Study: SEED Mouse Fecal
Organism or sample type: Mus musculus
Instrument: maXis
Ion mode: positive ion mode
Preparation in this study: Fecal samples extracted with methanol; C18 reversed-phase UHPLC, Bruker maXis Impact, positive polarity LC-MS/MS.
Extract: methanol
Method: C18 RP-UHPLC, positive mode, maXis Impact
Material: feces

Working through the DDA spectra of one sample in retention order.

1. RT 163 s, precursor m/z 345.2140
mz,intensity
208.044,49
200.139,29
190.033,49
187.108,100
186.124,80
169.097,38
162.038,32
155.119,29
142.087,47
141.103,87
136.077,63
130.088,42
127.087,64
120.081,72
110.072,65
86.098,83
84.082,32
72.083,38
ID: Ion C15H29N4O5+, likely [M+H]+ of C15H28N4O5; structure open. (p = 0.92).
Annotated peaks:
84.082 C5H10N+
86.098 C5H12N+
110.072 C5H8N3+
120.081 C8H10N+
127.087 C6H11N2O+
130.088 C6H12NO2+
136.077 C8H10NO+
141.103 C7H13N2O+
142.087 C7H12NO2+
155.119 C8H15N2O+
169.097 C8H13N2O2+
186.124 C8H16N3O2+
187.108 C8H15N2O3+
200.139 C9H18N3O2+

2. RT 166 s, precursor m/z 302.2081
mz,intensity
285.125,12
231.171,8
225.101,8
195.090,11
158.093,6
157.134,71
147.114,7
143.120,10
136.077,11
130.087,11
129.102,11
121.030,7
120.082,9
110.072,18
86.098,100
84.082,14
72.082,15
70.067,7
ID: Ion C14H28N3O4+, likely [M+H]+ of C14H27N3O4; structure open. (p = 0.95).
Candidates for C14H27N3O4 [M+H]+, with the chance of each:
Ala-Leu-Val, CC(C)CC(NC(=O)C(C)N)C(=O)NC(C(=O)O)C(C)C 12%
Ala-Ile-Val, CCC(C)C(NC(=O)C(C)N)C(=O)NC(C(=O)O)C(C)C 11%
Leu-Ala-Val, CC(C)CC(N)C(=O)NC(C)C(=O)NC(C(=O)O)C(C)C 3%
not listed 74%
Annotated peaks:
72.082 C4H10N+
86.098 C5H12N+
110.072 C5H8N3+
120.082 C8H10N+
129.102 C6H13N2O+
130.087 C6H12NO2+
136.077 C8H10NO+
147.114 C6H15N2O2+
157.134 C8H17N2O+
158.093 C6H12N3O2+
231.171 C11H23N2O3+

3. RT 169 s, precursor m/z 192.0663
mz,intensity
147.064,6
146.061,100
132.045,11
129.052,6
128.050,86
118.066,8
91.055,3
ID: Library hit: (2-oxo-2,3-dihydro-1H-indol-3-yl)acetic acid; C10H9NO3; [M+H]+; O=C(O)CC1C(=O)Nc2ccccc21. Alternative with the same formula: 2-oxo-1,2,3,4-tetrahydroquinoline-4-carboxylic acid (O=C1CC(C(=O)O)c2ccccc2N1). Compound class: Indoles and derivatives.
Annotated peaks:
91.055 C7H7+
118.066 C8H8N+
128.050 C9H6N+
132.045 C8H6NO+
146.061 C9H8NO+

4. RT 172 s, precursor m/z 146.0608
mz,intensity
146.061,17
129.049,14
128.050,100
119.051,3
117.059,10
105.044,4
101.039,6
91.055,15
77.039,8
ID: The ion is C9H8NO+. Class: Isoquinolines and derivatives. Possibly formed in the source. (p = 1.00).
Annotated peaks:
77.039 C6H5+
91.055 C7H7+
101.039 C8H5+
128.050 C9H6N+
146.061 C9H8NO+ (precursor)

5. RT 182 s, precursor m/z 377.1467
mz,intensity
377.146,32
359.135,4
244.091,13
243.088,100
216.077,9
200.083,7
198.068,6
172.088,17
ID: Formula C17H20N4O6, ion [M+H]+. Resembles Riboflavin (Cc1cc2nc3c(=O)[nH]c(=O)nc-3n(CC(O)C(O)C(O)CO)c2cc1C) but not peak for peak; possibly an isomer. Belongs to Organoheterocyclic compounds / Pteridines and derivatives.
Annotated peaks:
172.088 C10H10N3+
198.068 C11H8N3O+
200.083 C11H10N3O+
359.135 C17H19N4O5+
377.146 C17H21N4O6+ (precursor)

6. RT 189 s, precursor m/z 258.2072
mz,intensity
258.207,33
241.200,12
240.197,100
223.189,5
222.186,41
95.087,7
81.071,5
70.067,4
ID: Level 3: related to the [M+H]+ ion of swainsonine, OC1CN2CCCC(O)C2C1O, with +C6H12 (+84.0939 Da). So [M+H]+ of C14H27NO3. The link is tentative.
Annotated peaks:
81.071 C6H9+
222.186 C14H24NO+
240.197 C14H26NO2+
258.207 C14H28NO3+ (precursor)

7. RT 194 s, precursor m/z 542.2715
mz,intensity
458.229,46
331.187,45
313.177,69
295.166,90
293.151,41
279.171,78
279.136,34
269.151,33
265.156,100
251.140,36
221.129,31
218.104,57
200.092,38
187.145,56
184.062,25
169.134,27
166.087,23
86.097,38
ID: Ion C25H40N3O10+, likely [M+H]+ of C25H39N3O10; structure open. Class: Carboxylic acids and derivatives. (p = 0.95).
Candidates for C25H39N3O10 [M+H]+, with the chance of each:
CC(C)CC(NC(=O)C(NCC(=O)C(O)C(O)C(O)CO)C(C)O)C(=O)NC(Cc1ccccc1)C(=O)O (in silico) 18%
CCC(C)C(NC(=O)C(NCC(=O)C(O)C(O)C(O)CO)C(C)O)C(=O)NC(Cc1ccccc1)C(=O)O (in silico) 3%
not listed 79%
Annotated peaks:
86.097 C5H12N+
166.087 C9H12NO2+
169.134 C9H17N2O+
184.062 C8H10NO4+
187.145 C9H19N2O2+
200.092 C9H14NO4+
218.104 C9H16NO5+
221.129 C12H17N2O2+
251.140 C13H19N2O3+
265.156 C14H21N2O3+
269.151 C13H21N2O4+
279.136 C14H19N2O4+
279.171 C15H23N2O3+
293.151 C15H21N2O4+
295.166 C15H23N2O4+
313.177 C15H25N2O5+
331.187 C15H27N2O6+

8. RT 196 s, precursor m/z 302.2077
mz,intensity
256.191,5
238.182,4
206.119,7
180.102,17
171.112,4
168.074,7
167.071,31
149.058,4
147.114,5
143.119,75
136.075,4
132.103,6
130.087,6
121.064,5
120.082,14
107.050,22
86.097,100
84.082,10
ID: Ion C14H28N3O4+, likely [M+H]+ of C14H27N3O4; structure open. (p = 0.94).
Candidates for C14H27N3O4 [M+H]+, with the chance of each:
Gly-Ile-Ile, CCC(C)C(NC(=O)C(NC(=O)CN)C(C)CC)C(=O)O 7%
Gly-Leu-Ile, CCC(C)C(NC(=O)C(CC(C)C)NC(=O)CN)C(=O)O 4%
Gly-Ile-Leu, CCC(C)C(NC(=O)CN)C(=O)NC(CC(C)C)C(=O)O 3%
not listed 86%
Annotated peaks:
86.097 C5H12N+
107.050 C7H7O+
120.082 C8H10N+
130.087 C6H12NO2+
132.103 C6H14NO2+
143.119 C7H15N2O+
147.114 C6H15N2O2+
206.119 C12H16NO2+

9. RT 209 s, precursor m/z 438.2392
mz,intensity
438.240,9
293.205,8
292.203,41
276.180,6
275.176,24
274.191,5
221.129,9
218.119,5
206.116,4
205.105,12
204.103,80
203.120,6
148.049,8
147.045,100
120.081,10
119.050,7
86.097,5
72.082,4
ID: Tentative: Dicoumaroyl Spermidine (C25H31N3O4, [M+H]+), O=C(C=Cc1ccc(O)cc1)NCCCCNCCCNC(=O)C=Cc1ccc(O)cc1, or a close isomer. (Benzene and substituted derivatives).
Annotated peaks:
72.082 C4H10N+
119.050 C8H7O+
147.045 C9H7O2+
204.103 C12H14NO2+
221.129 C12H17N2O2+
274.191 C16H24N3O+
275.176 C16H23N2O2+
292.203 C16H26N3O2+
438.240 C25H32N3O4+ (precursor)

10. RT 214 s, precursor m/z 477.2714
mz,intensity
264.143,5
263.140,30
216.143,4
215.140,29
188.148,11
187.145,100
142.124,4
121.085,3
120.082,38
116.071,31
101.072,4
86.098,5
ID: Ion C24H37N4O6+, likely [M+H]+ of C24H36N4O6; structure open. Class: Polypeptides. (p = 0.99).
Candidates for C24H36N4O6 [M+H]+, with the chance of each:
CCC(C)C(NC(=O)C(N)C(C)O)C(=O)NC(Cc1ccccc1)C(=O)N1CCCC1C(=O)O (in silico) 13%
CC(C)CC(NC(=O)C(N)C(C)O)C(=O)NC(Cc1ccccc1)C(=O)N1CCCC1C(=O)O (in silico) 8%
not listed 79%
Annotated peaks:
86.098 C5H12N+
101.072 C4H9N2O+
116.071 C5H10NO2+
120.082 C8H10N+
142.124 C8H16NO+
187.145 C9H19N2O2+
215.140 C10H19N2O3+
263.140 C14H19N2O3+

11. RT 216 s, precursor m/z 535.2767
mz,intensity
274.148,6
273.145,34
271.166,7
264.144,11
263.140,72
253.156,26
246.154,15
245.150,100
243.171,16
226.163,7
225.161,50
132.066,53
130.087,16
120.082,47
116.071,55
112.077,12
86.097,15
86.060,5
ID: Ion C26H39N4O8+, likely [M+H]+ of C26H38N4O8; structure open. Class: Polypeptides. (p = 0.93).
Annotated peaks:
86.060 C4H8NO+
86.097 C5H12N+
112.077 C6H10NO+
116.071 C5H10NO2+
120.082 C8H10N+
130.087 C6H12NO2+
132.066 C5H10NO3+
225.161 C12H21N2O2+
243.171 C12H23N2O3+
245.150 C11H21N2O4+
253.156 C13H21N2O3+
263.140 C14H19N2O3+
271.166 C13H23N2O4+
273.145 C12H21N2O5+

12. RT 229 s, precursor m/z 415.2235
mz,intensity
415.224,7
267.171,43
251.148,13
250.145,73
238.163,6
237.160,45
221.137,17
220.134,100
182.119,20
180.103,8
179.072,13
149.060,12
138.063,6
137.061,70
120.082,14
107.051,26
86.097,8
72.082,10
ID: The ion is C23H31N2O5+. Class: Phenols. Possibly formed in the source. (p = 1.00).
Annotated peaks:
72.082 C4H10N+
86.097 C5H12N+
107.051 C7H7O+
120.082 C8H10N+
137.061 C8H9O2+
149.060 C9H9O2+
179.072 C10H11O3+
180.103 C10H14NO2+
182.119 C10H16NO2+
220.134 C13H18NO2+
237.160 C13H21N2O2+
250.145 C14H20NO3+
267.171 C14H23N2O3+
415.224 C23H31N2O5+ (precursor)

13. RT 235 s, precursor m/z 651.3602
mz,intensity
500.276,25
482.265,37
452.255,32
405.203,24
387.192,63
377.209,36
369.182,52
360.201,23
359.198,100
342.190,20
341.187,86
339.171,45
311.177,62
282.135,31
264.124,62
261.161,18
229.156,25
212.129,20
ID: Ion C32H51N4O10+, likely [M+H]+ of C32H50N4O10; structure open. Class: Carboxylic acids and derivatives. (p = 0.94).
Candidates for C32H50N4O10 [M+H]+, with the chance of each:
CC(C)CC(NC(=O)C(Cc1ccccc1)NCC(=O)C(O)C(O)C(O)CO)C(=O)NC(CC(C)C)C(=O)N1CCCC1C(=O)O (in silico) 18%
not listed 82%
Annotated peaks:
212.129 C11H18NO3+
229.156 C11H21N2O3+
261.161 C15H21N2O2+
264.124 C14H18NO4+
282.135 C14H20NO5+
311.177 C19H23N2O2+
339.171 C20H23N2O3+
341.187 C20H25N2O3+
359.198 C20H27N2O4+
369.182 C21H25N2O4+
377.209 C20H29N2O5+
387.192 C21H27N2O5+
405.203 C21H29N2O6+
452.255 C23H36N2O7+•
482.265 C24H38N2O8+•
500.276 C27H38N3O6+

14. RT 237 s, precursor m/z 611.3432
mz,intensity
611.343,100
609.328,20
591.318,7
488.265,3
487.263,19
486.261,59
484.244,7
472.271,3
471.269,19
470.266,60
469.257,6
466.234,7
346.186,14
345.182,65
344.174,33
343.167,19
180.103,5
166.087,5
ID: Not annotated.

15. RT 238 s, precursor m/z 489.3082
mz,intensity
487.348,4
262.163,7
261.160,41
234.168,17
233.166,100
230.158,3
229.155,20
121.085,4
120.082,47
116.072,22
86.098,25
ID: Ion C26H41N4O5+, likely [M+H]+ of C26H40N4O5; structure open. Class: Polypeptides. (p = 1.00).
Annotated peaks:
86.098 C5H12N+
116.072 C5H10NO2+
120.082 C8H10N+
229.155 C11H21N2O3+
233.166 C14H21N2O+
261.160 C15H21N2O2+

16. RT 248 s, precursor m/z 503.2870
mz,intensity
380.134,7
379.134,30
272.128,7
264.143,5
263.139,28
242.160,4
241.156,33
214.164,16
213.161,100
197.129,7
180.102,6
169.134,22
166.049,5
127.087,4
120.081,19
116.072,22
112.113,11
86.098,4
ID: Ion C26H39N4O6+, likely [M+H]+ of C26H38N4O6; structure open. (p = 0.92).
Annotated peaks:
112.113 C7H14N+
116.072 C5H10NO2+
120.081 C8H10N+
127.087 C6H11N2O+
169.134 C9H17N2O+
197.129 C10H17N2O2+
213.161 C11H21N2O2+
241.156 C12H21N2O3+
263.139 C14H19N2O3+

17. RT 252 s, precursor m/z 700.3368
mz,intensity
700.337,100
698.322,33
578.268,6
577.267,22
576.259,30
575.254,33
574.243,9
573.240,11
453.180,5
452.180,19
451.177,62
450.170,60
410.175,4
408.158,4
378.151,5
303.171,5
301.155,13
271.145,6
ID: No confident match or formula.

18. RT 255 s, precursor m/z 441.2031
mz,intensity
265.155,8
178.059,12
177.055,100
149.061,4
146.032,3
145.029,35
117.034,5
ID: [M+H]+ of Diferuloyl putrescine (C24H28N2O6); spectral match. COc1cc(C=CC(=O)NCCCCNC(=O)C=Cc2ccc(O)c(OC)c2)ccc1O. Belongs to Benzenoids > Phenols.
Annotated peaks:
117.034 C8H5O+
145.029 C9H5O2+
149.061 C9H9O2+
177.055 C10H9O3+ feruloyl acylium
265.155 C14H21N2O3+

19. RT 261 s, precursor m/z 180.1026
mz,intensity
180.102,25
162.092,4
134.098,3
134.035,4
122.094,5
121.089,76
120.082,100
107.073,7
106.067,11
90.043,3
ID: The ion is C10H14NO2+. Class: Pyridines and derivatives. (p = 1.00).
Annotated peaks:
106.067 C7H8N+
120.082 C8H10N+
121.089 C8H11N+•
162.092 C10H12NO+
180.102 C10H14NO2+ (precursor)

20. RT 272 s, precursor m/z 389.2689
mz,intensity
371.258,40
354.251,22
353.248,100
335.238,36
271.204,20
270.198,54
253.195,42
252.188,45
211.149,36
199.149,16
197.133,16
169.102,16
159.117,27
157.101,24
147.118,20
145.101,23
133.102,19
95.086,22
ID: Ion C24H37O4+, likely [M+H-2H2O]+ of C24H40O6; structure open. Class: Steroids and steroid derivatives. (p = 0.82).
Candidates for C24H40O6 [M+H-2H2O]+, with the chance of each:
CC(CCC(=O)O)C1C(O)CC2C3C(O)C(O)C4CC(O)CCC4(C)C3CCC21C (in silico) 19%
not listed 81%
Annotated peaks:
95.086 C7H11+
133.102 C10H13+
145.101 C11H13+
147.118 C11H15+
157.101 C12H13+
159.117 C12H15+
169.102 C13H13+
197.133 C15H17+
199.149 C15H19+
211.149 C16H19+
252.188 C19H24+•
335.238 C24H31O+
353.248 C24H33O2+
371.258 C24H35O3+

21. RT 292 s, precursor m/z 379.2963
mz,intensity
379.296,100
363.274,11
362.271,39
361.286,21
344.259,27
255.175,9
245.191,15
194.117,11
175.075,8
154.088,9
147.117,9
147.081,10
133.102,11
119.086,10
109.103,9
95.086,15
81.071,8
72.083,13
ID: The ion is C22H39N2O3+. (p = 0.94).
Annotated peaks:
81.071 C6H9+
95.086 C7H11+
119.086 C9H11+
133.102 C10H13+
147.081 C10H11O+
154.088 C8H12NO2+
245.191 C17H25O+
344.259 C22H34NO2+
361.286 C22H37N2O2+
362.271 C22H36NO3+
379.296 C22H39N2O3+ (precursor)

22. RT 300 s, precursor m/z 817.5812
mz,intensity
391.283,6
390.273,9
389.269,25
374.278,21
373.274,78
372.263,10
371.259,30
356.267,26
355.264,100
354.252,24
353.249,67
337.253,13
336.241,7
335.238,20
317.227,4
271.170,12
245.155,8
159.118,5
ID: The ion is C48H81O10+. (p = 1.00).
Candidates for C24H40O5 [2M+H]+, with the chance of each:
Muricholic acid, CC(CCC(=O)O)C1CCC2C3C(O)C(O)C4CC(O)CCC4(C)C3CCC12C 30%
3beta,5alpha,6beta-Trihydroxycholan-24-oic Acid, CC(CCC(=O)O)C1CCC2C3CC(O)C4(O)CC(O)CCC4(C)C3CCC12C 4%
1beta,3alpha,7alpha-Trihydroxy-5beta-cholan-24-oic Acid, CC(CCC(=O)O)C1CCC2C3C(O)CC4CC(O)CC(O)C4(C)C3CCC12C 3%
not listed 63%
Annotated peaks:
159.118 C12H15+
245.155 C16H21O2+
271.170 C18H23O2+
317.227 C24H29+
335.238 C24H31O+
337.253 C24H33O+
353.249 C24H33O2+
355.264 C24H35O2+
371.259 C24H35O3+
373.274 C24H37O3+
389.269 C24H37O4+

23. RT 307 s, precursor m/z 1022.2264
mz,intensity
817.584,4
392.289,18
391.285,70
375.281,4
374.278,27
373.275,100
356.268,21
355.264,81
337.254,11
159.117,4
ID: No confident match or formula.

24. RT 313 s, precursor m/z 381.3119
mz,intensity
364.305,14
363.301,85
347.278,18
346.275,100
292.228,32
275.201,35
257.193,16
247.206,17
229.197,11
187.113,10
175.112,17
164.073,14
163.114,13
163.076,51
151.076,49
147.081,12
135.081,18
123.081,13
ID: Tentative composition C22H41N2O3+. (p = 0.55).
Annotated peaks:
123.081 C8H11O+
135.081 C9H11O+
147.081 C10H11O+
151.076 C9H11O2+
163.076 C10H11O2+
175.112 C12H15O+
187.113 C13H15O+
247.206 C17H27O+
292.228 C18H30NO2+
346.275 C22H36NO2+
363.301 C22H39N2O2+

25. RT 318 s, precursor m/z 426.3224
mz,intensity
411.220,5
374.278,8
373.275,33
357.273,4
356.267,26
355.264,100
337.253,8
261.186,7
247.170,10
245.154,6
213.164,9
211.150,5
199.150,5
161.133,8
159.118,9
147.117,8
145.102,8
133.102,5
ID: Formula C24H40O5, ion [M+NH4]+. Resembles cholic acid (CC(CCC(=O)O)C1CCC2C3C(O)CC4CC(O)CCC4(C)C3CC(O)C12C) but not peak for peak; possibly an isomer. Belongs to Lipids and lipid-like molecules / Steroids and steroid derivatives.
Annotated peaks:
133.102 C10H13+
145.102 C11H13+
147.117 C11H15+
159.118 C12H15+
161.133 C12H17+
199.150 C15H19+
213.164 C16H21+
337.253 C24H33O+
355.264 C24H35O2+
373.275 C24H37O3+

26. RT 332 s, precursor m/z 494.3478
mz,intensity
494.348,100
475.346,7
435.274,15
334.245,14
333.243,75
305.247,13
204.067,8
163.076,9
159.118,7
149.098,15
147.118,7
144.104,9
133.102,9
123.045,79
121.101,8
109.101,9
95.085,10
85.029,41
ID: Lipid: CAR 21:4;O2 (C28H47NO6, [M+H]+).
Annotated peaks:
85.029 C4H5O2+
109.101 C8H13+
121.101 C9H13+
123.045 C7H7O2+
133.102 C10H13+
147.118 C11H15+
149.098 C10H13O+
159.118 C12H15+
163.076 C10H11O2+
204.067 C11H10NO3+
333.243 C21H33O3+
435.274 C25H39O6+
494.348 C28H48NO6+ (precursor)

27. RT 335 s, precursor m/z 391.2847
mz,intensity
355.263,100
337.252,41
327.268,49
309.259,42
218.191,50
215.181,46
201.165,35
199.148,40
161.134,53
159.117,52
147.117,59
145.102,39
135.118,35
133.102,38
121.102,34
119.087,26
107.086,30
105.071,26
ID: Ion C24H39O4+, likely [M+H]+ of C24H38O4; structure open. Class: Steroids and steroid derivatives. (p = 0.77).
Candidates, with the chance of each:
CC(CCC(=O)O)C1CCC2C3CC(=O)C4CC(O)CCC4(C)C3CCC12C as [M+H]+ 16%
3beta,7beta-Dihydroxychol-5-en-24-oic Acid, CC(CCC(=O)O)C1CCC2C3C(O)C=C4CC(O)CCC4(C)C3CCC12C as [M+H]+ 6%
Muricholic acid, CC(CCC(=O)O)C1CCC2C3C(O)C(O)C4CC(O)CCC4(C)C3CCC12C as [M+H-H2O]+ 4%
12alpha-hydroxy-3-oxo-5beta-cholan-24-oate, CC(CCC(=O)O)C1CCC2C3CCC4CC(=O)CCC4(C)C3CC(O)C12C as [M+H]+ 4%
not listed 70%
Annotated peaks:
105.071 C8H9+
107.086 C8H11+
119.087 C9H11+
121.102 C9H13+
133.102 C10H13+
135.118 C10H15+
145.102 C11H13+
147.117 C11H15+
159.117 C12H15+
161.134 C12H17+
199.148 C15H19+
201.165 C15H21+
215.181 C16H23+
309.259 C23H33+
355.263 C24H35O2+

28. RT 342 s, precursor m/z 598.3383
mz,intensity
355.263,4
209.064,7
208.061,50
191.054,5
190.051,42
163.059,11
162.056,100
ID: No annotation.

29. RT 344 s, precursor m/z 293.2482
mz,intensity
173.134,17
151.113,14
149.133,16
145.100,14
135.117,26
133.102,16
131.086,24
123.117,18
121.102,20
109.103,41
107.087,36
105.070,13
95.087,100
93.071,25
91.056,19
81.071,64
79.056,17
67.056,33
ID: Ion C19H33O2+, likely [M+H]+ of C19H32O2; structure open. Class: Fatty Acyls. (p = 0.92).
Annotated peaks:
81.071 C6H9+
91.056 C7H7+
93.071 C7H9+
95.087 C7H11+
105.070 C8H9+
121.102 C9H13+
123.117 C9H15+
131.086 C10H11+
133.102 C10H13+
135.117 C10H15+
149.133 C11H17+
151.113 C10H15O+
